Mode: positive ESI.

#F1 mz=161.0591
1. peak 161.0589 I=1.00 (precursor)
2. peak 143.0850 I=0.02
3. peak 133.1006 I=0.16
4. peak 133.0642 I=0.26 (C9H9O+)
5. peak 119.0850 I=0.19
6. peak 115.0537 I=0.02 (C9H7+)
7. peak 105.0694 I=0.40 (C8H9+)
8. peak 95.0850 I=0.02
9. peak 93.0694 I=0.06
10. peak 91.0537 I=0.09 (C7H7+)
11. peak 81.0695 I=0.06
12. peak 79.0539 I=0.05 (C6H7+)
13. peak 69.0697 I=0.02
14. peak 67.0541 I=0.03
-> The ion is C10H9O2+. Confidence 1.00. RT = 524 s.
Structure candidates, most likely first: 2-Methoxycinnamic acid, COc1ccccc1C=CC(=O)O as [M+H-H2O]+ (0.35); 6-Methylcoumarin, Cc1ccc2oc(=O)ccc2c1 as [M+H]+ (0.03); not listed (0.62)

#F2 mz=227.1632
1. peak 167.1058 I=0.63 (C10H15O2+)
2. peak 163.1472 I=0.34 (C12H19+)
3. peak 149.0953 I=0.57 (C10H13O+)
4. peak 123.0798 I=0.28 (C8H11O+)
5. peak 121.1006 I=0.50 (C9H13+)
6. peak 109.1007 I=0.31 (C8H13+)
7. peak 107.0850 I=1.00 (C8H11+)
8. peak 97.1007 I=0.34 (C7H13+)
9. peak 95.0850 I=0.41 (C7H11+)
10. peak 93.0694 I=0.31 (C7H9+)
11. peak 83.0851 I=0.54 (C6H11+)
12. peak 81.0695 I=0.43 (C6H9+)
13. peak 69.0697 I=0.34 (C5H9+)
14. peak 55.0543 I=0.28 (C4H7+)
-> The ion is C13H23O3+. Confidence 1.00. RT = 534 s

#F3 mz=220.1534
1. peak 203.1269 I=0.07 (C10H19O4+)
2. peak 189.1113 I=1.00 (C9H17O4+)
3. peak 176.1062 I=0.03
4. peak 171.1005 I=0.03
5. peak 157.0852 I=0.17 (C8H13O3+)
6. peak 143.1059 I=0.12 (C8H15O2+)
7. peak 139.0747 I=0.22 (C8H11O2+)
8. peak 129.0904 I=0.02
9. peak 111.0799 I=0.35 (C7H11O+)
10. peak 83.0851 I=0.41 (C6H11+)
11. peak 69.0697 I=0.04 (C5H9+)
12. peak 55.0541 I=0.04 (C4H7+)
-> Likely formula C10H18O4 ([M+NH4]+, ion C10H22NO4+). Likely class: Fatty Acyls. Confidence 0.98. RT = 533 s.
Structure candidates for C10H18O4 [M+NH4]+, most likely first: Dimethyl suberate, COC(=O)CCCCCCC(=O)OC (0.25); COC(=O)CCCCCCCC(=O)O (0.04); Sebacic acid, O=C(O)CCCCCCCCC(=O)O (0.03); not listed (0.68)

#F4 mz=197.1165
1. peak 169.1215 I=0.26 (C10H17O2+)
2. peak 161.0952 I=0.23 (C11H13O+)
3. peak 151.1110 I=0.35 (C10H15O+)
4. peak 137.0955 I=0.12 (C9H13O+)
5. peak 133.1005 I=1.00 (C10H13+)
6. peak 123.1162 I=0.10 (C9H15+)
7. peak 119.0850 I=0.22 (C9H11+)
8. peak 109.1007 I=0.56 (C8H13+)
9. peak 107.0850 I=0.28 (C8H11+)
10. peak 105.0694 I=0.32 (C8H9+)
11. peak 93.0694 I=0.12 (C7H9+)
12. peak 91.0537 I=0.44 (C7H7+)
13. peak 81.0695 I=0.24 (C6H9+)
14. peak 67.0541 I=0.29 (C5H7+)
-> The ion is C11H17O3+. Confidence 1.00. RT = 512 s

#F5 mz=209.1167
1. peak 209.1155 I=0.34 (precursor)
2. peak 191.1422 I=0.16
3. peak 177.0901 I=0.20
4. peak 163.1108 I=0.18
5. peak 149.1317 I=0.23
6. peak 149.0954 I=1.00 (C10H13O+)
7. peak 135.1162 I=0.23 (C10H15+)
8. peak 135.0798 I=0.32 (C9H11O+)
9. peak 131.0849 I=0.41 (C10H11+)
10. peak 121.1006 I=0.55 (C9H13+)
11. peak 107.0850 I=0.85 (C8H11+)
12. peak 105.0694 I=0.20 (C8H9+)
13. peak 95.0851 I=0.18 (C7H11+)
14. peak 93.0695 I=0.34 (C7H9+)
-> Level 3: related to the [M+H-2H2O]+ ion of Dihydrojasmonic Acid, CCCCCC1C(=O)CCC1CC(=O)O, with +O2 (+31.9898 Da). 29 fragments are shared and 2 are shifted. That gives C12H17O3+. The scaffold is a hypothesis. RT = 528 s

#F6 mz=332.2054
1. peak 297.1685 I=0.05 (C16H25O5+)
2. peak 283.1526 I=0.06 (C15H23O5+)
3. peak 265.1422 I=1.00 (C15H21O4+)
4. peak 251.1266 I=0.24 (C14H19O4+)
5. peak 233.1161 I=0.36 (C14H17O3+)
6. peak 223.1317 I=0.34 (C13H19O3+)
7. peak 209.1162 I=0.07
8. peak 205.1214 I=0.12 (C13H17O2+)
9. peak 191.1058 I=0.24
10. peak 167.0694 I=0.11 (C9H11O3+)
11. peak 149.0955 I=0.06 (C10H13O+)
12. peak 135.0434 I=0.07 (C8H7O2+)
13. peak 95.0487 I=0.06 (C6H7O+)
14. peak 88.0753 I=0.07
-> Likely formula C16H26O6 ([M+NH4]+, ion C16H30NO6+). Confidence 1.00. RT = 534 s

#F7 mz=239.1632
1. peak 239.1615 I=0.42 (precursor)
2. peak 221.1525 I=1.00 (C14H21O2+)
3. peak 179.1058 I=0.26 (C11H15O2+)
4. peak 175.1473 I=0.27 (C13H19+)
5. peak 165.0903 I=0.22 (C10H13O2+)
6. peak 161.1318 I=0.20 (C12H17+)
7. peak 151.1111 I=0.24 (C10H15O+)
8. peak 137.0956 I=0.19 (C9H13O+)
9. peak 133.1006 I=0.26 (C10H13+)
10. peak 123.0798 I=0.31 (C8H11O+)
11. peak 119.0850 I=0.25 (C9H11+)
12. peak 109.1007 I=0.19 (C8H13+)
13. peak 95.0851 I=0.33 (C7H11+)
14. peak 81.0695 I=0.20 (C6H9+)
-> The ion is C14H23O3+. Confidence 1.00. RT = 517 s

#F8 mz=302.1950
1. peak 253.1423 I=1.00 (C14H21O4+)
2. peak 235.1317 I=0.66 (C14H19O3+)
3. peak 225.1471 I=0.11 (C13H21O3+)
4. peak 217.1214 I=0.33 (C14H17O2+)
5. peak 207.1371 I=0.46 (C13H19O2+)
6. peak 199.1107 I=0.10 (C14H15O+)
7. peak 189.1264 I=0.20 (C13H17O+)
8. peak 171.1160 I=0.09 (C13H15+)
9. peak 157.1002 I=0.07 (C12H13+)
10. peak 151.0747 I=0.11 (C9H11O2+)
11. peak 135.1161 I=0.12 (C10H15+)
12. peak 111.0798 I=0.06 (C7H11O+)
13. peak 111.0434 I=0.10 (C6H7O2+)
14. peak 97.0644 I=0.06 (C6H9O+)
-> The ion is C15H28NO5+. Confidence 1.00. RT = 512 s

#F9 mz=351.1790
1. peak 351.1768 I=1.00 (precursor)
2. peak 333.1683 I=0.30 (C19H25O5+)
3. peak 319.1526 I=0.27 (C18H23O5+)
4. peak 301.1418 I=0.27 (C18H21O4+)
5. peak 273.1473 I=0.40 (C17H21O3+)
6. peak 259.1321 I=0.22 (C16H19O3+)
7. peak 255.1372 I=0.23 (C17H19O2+)
8. peak 245.1525 I=0.22 (C16H21O2+)
9. peak 245.1154 I=0.26 (C15H17O3+)
10. peak 231.1362 I=0.24 (C15H19O2+)
11. peak 231.1005 I=0.27 (C14H15O3+)
12. peak 213.1268 I=0.21 (C15H17O+)
13. peak 171.1161 I=0.22 (C13H15+)
14. peak 107.0851 I=0.23 (C8H11+)
-> Likely formula C19H26O6 ([M+H]+, ion C19H27O6+). Confidence 0.86. RT = 520 s

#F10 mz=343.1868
1. peak 343.1871 I=0.21 (precursor)
2. peak 297.1464 I=0.06 (C12H26O6P+)
3. peak 283.1312 I=0.06 (C11H24O6P+)
4. peak 243.0981 I=0.48 (C8H20O6P+)
5. peak 199.0722 I=0.14 (C6H16O5P+)
6. peak 143.0097 I=0.47 (C2H8O5P+)
7. peak 124.9993 I=0.17 (C2H6O4P+)
8. peak 101.0956 I=0.51 (C6H13O+)
9. peak 98.9837 I=0.49 (H4O4P+)
10. peak 89.0592 I=0.06 (C4H9O2+)
11. peak 83.0851 I=0.37 (C6H11+)
12. peak 59.0491 I=0.08 (C3H7O+)
13. peak 57.0699 I=1.00 (C4H9+)
14. peak 55.0543 I=0.38 (C4H7+)
-> Likely formula C14H31O7P ([M+H]+, ion C14H32O7P+). Likely class: Organic phosphoric acids and derivatives. Confidence 0.94. RT = 507 s.
Structure candidates for C14H31O7P [M+H]+, most likely first: bis(2-butoxyethyl) 2-hydroxyethyl phosphate, CCCCOCCOP(=O)(OCCO)OCCOCCCC (0.30); CCCCOCCOCCOP(=O)(O)OCCOCCCC (in silico) (0.11); not listed (0.59)

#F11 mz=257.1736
1. peak 225.1474 I=1.00 (C13H21O3+)
2. peak 221.1521 I=0.11 (C14H21O2+)
3. peak 193.1214 I=0.52 (C12H17O2+)
4. peak 175.1109 I=0.36 (C12H15O+)
5. peak 165.1266 I=0.22 (C11H17O+)
6. peak 157.1004 I=0.19 (C12H13+)
7. peak 147.1161 I=0.58 (C11H15+)
8. peak 133.1005 I=0.16 (C10H13+)
9. peak 123.0798 I=0.14 (C8H11O+)
10. peak 119.0849 I=0.16 (C9H11+)
11. peak 105.0694 I=0.12 (C8H9+)
12. peak 97.0643 I=0.11 (C6H9O+)
13. peak 95.0851 I=0.21 (C7H11+)
14. peak 81.0695 I=0.16 (C6H9+)
-> Likely formula C14H24O4 ([M+H]+, ion C14H25O4+). Confidence 0.93. RT = 516 s.
Structure candidates for C14H24O4 [M+H]+, most likely first: dimethyl dodec-3-enedioate, COC(=O)CC=CCCCCCCCC(=O)OC (0.16); not listed (0.84)

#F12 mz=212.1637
1. peak 212.1635 I=1.00 (precursor)
2. peak 184.1688 I=0.19
3. peak 167.1423 I=0.29 (C11H19O+)
4. peak 166.1583 I=0.84 (C11H20N+)
5. peak 149.1318 I=0.77 (C11H17+)
6. peak 121.1006 I=0.17 (C9H13+)
7. peak 111.0799 I=0.17 (C7H11O+)
8. peak 107.0850 I=0.26 (C8H11+)
9. peak 97.0644 I=0.18 (C6H9O+)
10. peak 93.0695 I=0.29 (C7H9+)
11. peak 83.0851 I=0.62 (C6H11+)
12. peak 81.0695 I=0.37 (C6H9+)
13. peak 69.0697 I=0.42 (C5H9+)
14. peak 67.0541 I=0.20 (C5H7+)
-> Level 3: related to the [M+H-H2O]+ ion of Dodecanedioic acid, O=C(O)CCCCCCCCCCC(=O)O, with +HN -O (-0.9840 Da). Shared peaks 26, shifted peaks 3. Ion formula C12H22NO2+. Treat the relationship as a lead only. RT = 526 s

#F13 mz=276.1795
1. peak 227.1267 I=0.45 (C12H19O4+)
2. peak 213.1111 I=0.42 (C11H17O4+)
3. peak 209.1156 I=0.04 (C12H17O3+)
4. peak 195.1007 I=0.61 (C11H15O3+)
5. peak 181.1215 I=0.09 (C11H17O2+)
6. peak 177.0903 I=0.08 (C11H13O2+)
7. peak 167.1059 I=1.00 (C10H15O2+)
8. peak 149.0954 I=0.21 (C10H13O+)
9. peak 139.1110 I=0.08 (C9H15O+)
10. peak 131.0850 I=0.07 (C10H11+)
11. peak 121.1006 I=0.10 (C9H13+)
12. peak 111.0436 I=0.04
13. peak 107.0850 I=0.05 (C8H11+)
14. peak 95.0850 I=0.05 (C7H11+)
-> Likely formula C13H22O5 ([M+NH4]+, ion C13H26NO5+). Confidence 1.00. RT = 526 s.
Structure candidates for C13H22O5 [M+NH4]+, most likely first: dimethyl 4-oxoundecanedioate, COC(=O)CCCCCCC(=O)CCC(=O)OC (0.43); dimethyl 6-oxoundecanedioate, COC(=O)CCCCC(=O)CCCCC(=O)OC (0.09); dimethyl 5-oxoundecanedioate, COC(=O)CCCCCC(=O)CCCC(=O)OC (0.06); dimethyl 2-(4-oxobutyl)heptanedioate, COC(=O)CCCCC(CCCC=O)C(=O)OC (0.06); not listed (0.36)

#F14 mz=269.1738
1. peak 251.1631 I=0.46 (C15H23O3+)
2. peak 209.1523 I=1.00 (C13H21O2+)
3. peak 191.1422 I=0.41 (C13H19O+)
4. peak 191.1059 I=0.19 (C12H15O2+)
5. peak 173.1317 I=0.40 (C13H17+)
6. peak 153.0902 I=0.18 (C9H13O2+)
7. peak 149.0955 I=0.20 (C10H13O+)
8. peak 139.0747 I=0.19 (C8H11O2+)
9. peak 125.0592 I=0.19 (C7H9O2+)
10. peak 111.0436 I=0.29 (C6H7O2+)
11. peak 107.0850 I=0.25 (C8H11+)
12. peak 95.0851 I=0.28 (C7H11+)
13. peak 93.0695 I=0.17 (C7H9+)
14. peak 81.0695 I=0.26 (C6H9+)
-> Likely formula C15H24O4 ([M+H]+, ion C15H25O4+). Confidence 0.88. RT = 519 s

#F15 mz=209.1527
1. peak 209.1527 I=1.00 (precursor)
2. peak 191.1422 I=0.31 (C13H19O+)
3. peak 177.0901 I=0.22
4. peak 163.1109 I=0.23 (C11H15O+)
5. peak 149.1318 I=0.33 (C11H17+)
6. peak 149.0955 I=0.61 (C10H13O+)
7. peak 135.1163 I=0.32 (C10H15+)
8. peak 135.0798 I=0.34 (C9H11O+)
9. peak 123.0799 I=0.22 (C8H11O+)
10. peak 121.1005 I=0.47 (C9H13+)
11. peak 107.0850 I=0.56 (C8H11+)
12. peak 95.0851 I=0.23 (C7H11+)
13. peak 93.0694 I=0.37 (C7H9+)
14. peak 57.0336 I=0.24 (C3H5O+)
-> The ion is C13H21O2+. Confidence 1.00. RT = 532 s

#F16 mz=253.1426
1. peak 253.1423 I=0.29 (precursor)
2. peak 235.1315 I=0.79 (C14H19O3+)
3. peak 217.1213 I=0.55 (C14H17O2+)
4. peak 207.1369 I=1.00 (C13H19O2+)
5. peak 193.0849 I=0.29 (C11H13O3+)
6. peak 189.1265 I=0.54 (C13H17O+)
7. peak 171.1160 I=0.41 (C13H15+)
8. peak 151.0746 I=0.41 (C9H11O2+)
9. peak 147.1162 I=0.33 (C11H15+)
10. peak 133.1005 I=0.37 (C10H13+)
11. peak 119.0850 I=0.41 (C9H11+)
12. peak 111.0435 I=0.52 (C6H7O2+)
13. peak 105.0694 I=0.32 (C8H9+)
14. peak 93.0694 I=0.33 (C7H9+)
-> The ion is C14H21O4+. Confidence 1.00. RT = 510 s

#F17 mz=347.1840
1. peak 347.1834 I=1.00 (precursor)
2. peak 329.1729 I=0.38 (C20H25O4+)
3. peak 301.1782 I=0.38 (C19H25O3+)
4. peak 287.1627 I=0.44 (C18H23O3+)
5. peak 287.1268 I=0.34 (C17H19O4+)
6. peak 283.1679 I=0.29 (C19H23O2+)
7. peak 269.1523 I=0.30 (C18H21O2+)
8. peak 269.1160 I=0.30 (C17H17O3+)
9. peak 255.1366 I=0.25 (C17H19O2+)
10. peak 241.1207 I=0.28 (C16H17O2+)
11. peak 227.1054 I=0.28 (C15H15O2+)
12. peak 213.1268 I=0.23 (C15H17O+)
13. peak 199.1109 I=0.27 (C14H15O+)
14. peak 171.1161 I=0.26 (C13H15+)
-> Ion formula probably C20H27O5+. Confidence 0.79. RT = 503 s

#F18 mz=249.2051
1. peak 231.1365 I=0.04
2. peak 207.1369 I=0.03
3. peak 203.1423 I=0.03
4. peak 189.1264 I=0.04
5. peak 189.0903 I=0.04
6. peak 175.1106 I=0.02
7. peak 161.0954 I=0.03
8. peak 145.1004 I=0.02
9. peak 133.1006 I=0.02
10. peak 119.0850 I=0.02
11. peak 117.0904 I=0.02
12. peak 115.1111 I=0.06 (C7H15O+)
13. peak 59.0491 I=1.00 (C3H7O+)
14. peak 57.0699 I=0.16 (C4H9+)
-> Likely formula C13H28O4 ([M+H]+, ion C13H29O4+). Likely class: Organooxygen compounds. Confidence 0.95. RT = 507 s.
Structure candidates for C13H28O4 [M+H]+, most likely first: 2-[2-(2-butoxypropoxy)propoxy]propan-1-ol, CCCCOC(C)COC(C)COC(C)CO (0.06); 3-[3-(3-butoxypropoxy)propoxy]propan-1-ol, CCCCOCCCOCCCOCCCO (0.06); not listed (0.88)

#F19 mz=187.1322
1. peak 159.1160 I=0.05
2. peak 159.0797 I=0.04
3. peak 155.1059 I=0.26 (C9H15O2+)
4. peak 145.1005 I=0.05
5. peak 131.0849 I=0.04
6. peak 127.1111 I=1.00 (C8H15O+)
7. peak 109.1007 I=0.03
8. peak 85.0644 I=0.11 (C5H9O+)
9. peak 71.0489 I=0.04 (C4H7O+)
10. peak 57.0699 I=0.05 (C4H9+)
-> Likely formula C10H18O3 ([M+H]+, ion C10H19O3+). Confidence 0.97. RT = 532 s.
Structure candidates for C10H18O3 [M+H]+, most likely first: methyl 5-oxononanoate, CCCCC(=O)CCCC(=O)OC (in silico) (0.11); not listed (0.89)

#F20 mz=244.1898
1. peak 212.1635 I=1.00 (C12H22NO2+)
2. peak 184.1688 I=0.08 (C11H22NO+)
3. peak 167.1422 I=0.17 (C11H19O+)
4. peak 166.1583 I=0.22 (C11H20N+)
5. peak 159.1161 I=0.06 (C12H15+)
6. peak 149.1318 I=0.35 (C11H17+)
7. peak 111.0799 I=0.05 (C7H11O+)
8. peak 107.0850 I=0.06 (C8H11+)
9. peak 97.0643 I=0.06 (C6H9O+)
10. peak 93.0694 I=0.08 (C7H9+)
11. peak 83.0851 I=0.14 (C6H11+)
12. peak 81.0695 I=0.08 (C6H9+)
13. peak 69.0697 I=0.09 (C5H9+)
14. peak 67.0541 I=0.05 (C5H7+)
-> Likely formula C13H25NO3 ([M+H]+, ion C13H26NO3+). Likely class: Fatty Acyls. Confidence 0.99. RT = 525 s

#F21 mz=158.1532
1. peak 158.1531 I=1.00 (precursor)
2. peak 146.9607 I=0.01
3. peak 128.9503 I=0.02
4. peak 125.0020 I=0.08
5. peak 116.1065 I=0.02 (C6H14NO+)
6. peak 106.9914 I=0.02
7. peak 102.0908 I=0.13 (C5H12NO+)
8. peak 97.0071 I=0.02
9. peak 88.0752 I=0.27 (C4H10NO+)
10. peak 74.0597 I=0.07 (C3H8NO+)
11. peak 71.0853 I=0.04 (C5H11+)
12. peak 69.0697 I=0.01 (C5H9+)
13. peak 57.0699 I=0.07 (C4H9+)
14. peak 55.9345 I=0.02
-> Likely formula C9H19NO ([M+H]+, ion C9H20NO+). Confidence 0.99. RT = 515 s.
Structure candidates for C9H19NO [M+H]+, most likely first: Nonanamide, CCCCCCCCC(N)=O (0.32); not listed (0.68)

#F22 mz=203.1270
1. peak 189.1112 I=0.43 (C9H17O4+)
2. peak 171.1006 I=0.03
3. peak 157.0852 I=0.25 (C8H13O3+)
4. peak 143.1060 I=0.15 (C8H15O2+)
5. peak 139.0747 I=0.28 (C8H11O2+)
6. peak 129.0904 I=0.04 (C7H13O2+)
7. peak 125.0956 I=0.03
8. peak 121.0642 I=0.03
9. peak 111.0799 I=0.63 (C7H11O+)
10. peak 95.0850 I=0.04
11. peak 93.0694 I=0.05 (C7H9+)
12. peak 83.0851 I=1.00 (C6H11+)
13. peak 69.0697 I=0.15 (C5H9+)
14. peak 55.0543 I=0.14 (C4H7+)
-> Likely formula C10H18O4 ([M+H]+, ion C10H19O4+). Likely class: Fatty Acyls. Confidence 0.98. RT = 529 s.
Structure candidates for C10H18O4 [M+H]+, most likely first: 8-ethoxy-8-oxooctanoic acid, CCOC(=O)CCCCCCC(=O)O (0.18); Dimethyl suberate, COC(=O)CCCCCCC(=O)OC (0.13); Sebacic acid, O=C(O)CCCCCCCCC(=O)O (0.09); COC(=O)CCCCCCCC(=O)O (0.08); not listed (0.52)

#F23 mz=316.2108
1. peak 267.1578 I=0.44 (C15H23O4+)
2. peak 249.1474 I=0.33 (C15H21O3+)
3. peak 231.1372 I=0.18 (C15H19O2+)
4. peak 221.1526 I=1.00 (C14H21O2+)
5. peak 205.1580 I=0.12 (C14H21O+)
6. peak 203.1422 I=0.26 (C14H19O+)
7. peak 187.1472 I=0.14 (C14H19+)
8. peak 185.1315 I=0.14 (C14H17+)
9. peak 139.0748 I=0.16 (C8H11O2+)
10. peak 123.0799 I=0.19 (C8H11O+)
11. peak 121.1005 I=0.15 (C9H13+)
12. peak 119.0851 I=0.14 (C9H11+)
13. peak 81.0695 I=0.26 (C6H9+)
14. peak 67.0540 I=0.15 (C5H7+)
-> The ion is C16H30NO5+. Confidence 1.00. RT = 524 s

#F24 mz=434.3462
1. peak 434.3456 I=0.48 (precursor)
2. peak 288.2883 I=1.00 (C17H38NO2+)
3. peak 270.2778 I=0.07 (C17H36NO+)
4. peak 106.0858 I=0.02
5. peak 88.0753 I=0.02
6. peak 87.0436 I=0.04
7. peak 85.0280 I=0.04 (C4H5O2+)
8. peak 75.0438 I=0.21 (C3H7O2+)
9. peak 73.0282 I=0.05 (C3H5O2+)
10. peak 71.0490 I=0.02
11. peak 57.0336 I=0.03
-> The ion is C23H48NO6+. Confidence 0.96. RT = 528 s

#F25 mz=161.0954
1. peak 161.0952 I=1.00 (precursor)
2. peak 143.0848 I=0.17 (C11H11+)
3. peak 133.1005 I=0.30 (C10H13+)
4. peak 133.0641 I=0.30 (C9H9O+)
5. peak 131.0848 I=0.04 (C10H11+)
6. peak 128.0613 I=0.06 (C10H8+•)
7. peak 119.0850 I=0.30 (C9H11+)
8. peak 117.0692 I=0.11 (C9H9+)
9. peak 107.0486 I=0.04 (C7H7O+)
10. peak 105.0694 I=0.48 (C8H9+)
11. peak 93.0694 I=0.04 (C7H9+)
12. peak 91.0537 I=0.26 (C7H7+)
13. peak 79.0539 I=0.05 (C6H7+)
14. peak 67.0541 I=0.05 (C5H7+)
-> The ion is C11H13O+. Confidence 0.99. RT = 513 s

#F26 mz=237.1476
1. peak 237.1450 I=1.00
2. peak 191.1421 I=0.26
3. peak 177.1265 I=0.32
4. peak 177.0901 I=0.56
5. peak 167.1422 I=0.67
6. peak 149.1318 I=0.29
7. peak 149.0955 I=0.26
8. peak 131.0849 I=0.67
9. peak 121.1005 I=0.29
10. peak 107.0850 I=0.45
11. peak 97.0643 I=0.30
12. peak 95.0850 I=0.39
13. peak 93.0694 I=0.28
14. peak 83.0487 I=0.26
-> No annotation. RT = 532 s

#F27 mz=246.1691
1. peak 241.0009 I=0.03
2. peak 229.1423 I=0.11 (C12H21O4+)
3. peak 215.1268 I=1.00 (C11H19O4+)
4. peak 211.1318 I=0.06 (C12H19O3+)
5. peak 197.1158 I=0.07 (C11H17O3+)
6. peak 179.1057 I=0.16 (C11H15O2+)
7. peak 169.0849 I=0.02
8. peak 161.0952 I=0.09 (C11H13O+)
9. peak 151.1110 I=0.25 (C10H15O+)
10. peak 133.1005 I=0.33 (C10H13+)
11. peak 109.1005 I=0.07 (C8H13+)
12. peak 107.0851 I=0.04
13. peak 91.0537 I=0.04
14. peak 56.9648 I=0.04
-> The ion is C12H24NO4+. Confidence 1.00. RT = 513 s

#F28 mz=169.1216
1. peak 133.1005 I=0.33 (C10H13+)
2. peak 123.1162 I=0.25 (C9H15+)
3. peak 109.1007 I=1.00 (C8H13+)
4. peak 109.0643 I=0.41 (C7H9O+)
5. peak 107.0850 I=0.32 (C8H11+)
6. peak 105.0694 I=0.23 (C8H9+)
7. peak 95.0850 I=0.21 (C7H11+)
8. peak 85.1007 I=0.19 (C6H13+)
9. peak 85.0280 I=0.24 (C4H5O2+)
10. peak 81.0695 I=0.82 (C6H9+)
11. peak 71.0489 I=0.20 (C4H7O+)
12. peak 69.0697 I=0.43 (C5H9+)
13. peak 67.0541 I=0.42 (C5H7+)
14. peak 55.0543 I=0.20 (C4H7+)
-> The ion is C10H17O2+. Confidence 1.00. RT = 515 s

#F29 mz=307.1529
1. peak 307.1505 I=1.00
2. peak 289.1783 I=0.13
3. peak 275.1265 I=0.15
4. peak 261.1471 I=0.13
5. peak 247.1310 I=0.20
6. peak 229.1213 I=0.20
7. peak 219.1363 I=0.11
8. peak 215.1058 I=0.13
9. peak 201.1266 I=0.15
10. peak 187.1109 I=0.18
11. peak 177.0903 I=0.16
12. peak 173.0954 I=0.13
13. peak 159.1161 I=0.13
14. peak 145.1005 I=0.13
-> No annotation. RT = 502 s

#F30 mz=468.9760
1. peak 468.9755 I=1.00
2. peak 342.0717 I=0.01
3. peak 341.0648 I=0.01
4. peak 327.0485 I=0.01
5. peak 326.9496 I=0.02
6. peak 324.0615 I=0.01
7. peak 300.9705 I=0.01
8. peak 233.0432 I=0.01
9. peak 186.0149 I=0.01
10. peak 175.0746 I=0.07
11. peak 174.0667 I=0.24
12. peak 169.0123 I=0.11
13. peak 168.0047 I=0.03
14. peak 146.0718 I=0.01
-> Not annotated. RT = 506 s

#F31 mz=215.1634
1. peak 187.1110 I=0.40
2. peak 173.0954 I=0.40
3. peak 169.1001 I=0.31
4. peak 159.1162 I=0.27
5. peak 159.0799 I=0.25
6. peak 151.1473 I=0.25 (C11H19+)
7. peak 151.0746 I=0.28
8. peak 123.0798 I=0.41
9. peak 109.1007 I=0.44 (C8H13+)
10. peak 95.0850 I=1.00 (C7H11+)
11. peak 85.0280 I=0.52 (C4H5O2+)
12. peak 83.0851 I=0.29 (C6H11+)
13. peak 81.0695 I=0.54 (C6H9+)
14. peak 69.0697 I=0.32 (C5H9+)
-> Likely formula C12H22O3 ([M+H]+, ion C12H23O3+). Confidence 0.95. RT = 522 s

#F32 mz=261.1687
1. peak 211.1318 I=0.22 (C12H19O3+)
2. peak 201.1264 I=0.21
3. peak 201.0899 I=0.23
4. peak 187.1109 I=0.16
5. peak 179.1058 I=0.94 (C11H15O2+)
6. peak 173.1314 I=0.15
7. peak 173.0952 I=0.18 (C12H13O+)
8. peak 161.0952 I=0.44 (C11H13O+)
9. peak 159.1159 I=0.17 (C12H15+)
10. peak 151.1110 I=0.55 (C10H15O+)
11. peak 133.1005 I=1.00 (C10H13+)
12. peak 119.0849 I=0.16 (C9H11+)
13. peak 109.1007 I=0.15 (C8H13+)
14. peak 91.0538 I=0.15 (C7H7+)
-> Likely formula C13H24O5 ([M+H]+, ion C13H25O5+). Confidence 0.96. RT = 511 s

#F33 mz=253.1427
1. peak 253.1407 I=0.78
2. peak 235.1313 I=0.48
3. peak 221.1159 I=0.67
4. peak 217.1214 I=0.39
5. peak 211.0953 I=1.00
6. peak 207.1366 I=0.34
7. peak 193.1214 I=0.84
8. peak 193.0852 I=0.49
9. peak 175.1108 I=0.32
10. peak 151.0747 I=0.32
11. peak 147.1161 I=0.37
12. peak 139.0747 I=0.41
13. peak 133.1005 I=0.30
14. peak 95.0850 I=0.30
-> No confident match or formula. RT = 501 s

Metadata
Source given for the study: environmental samples
Run details: extract: PPL solid-phase extraction; method: laboratory 16; material: marine dissolved organic matter, PPL extract
Study: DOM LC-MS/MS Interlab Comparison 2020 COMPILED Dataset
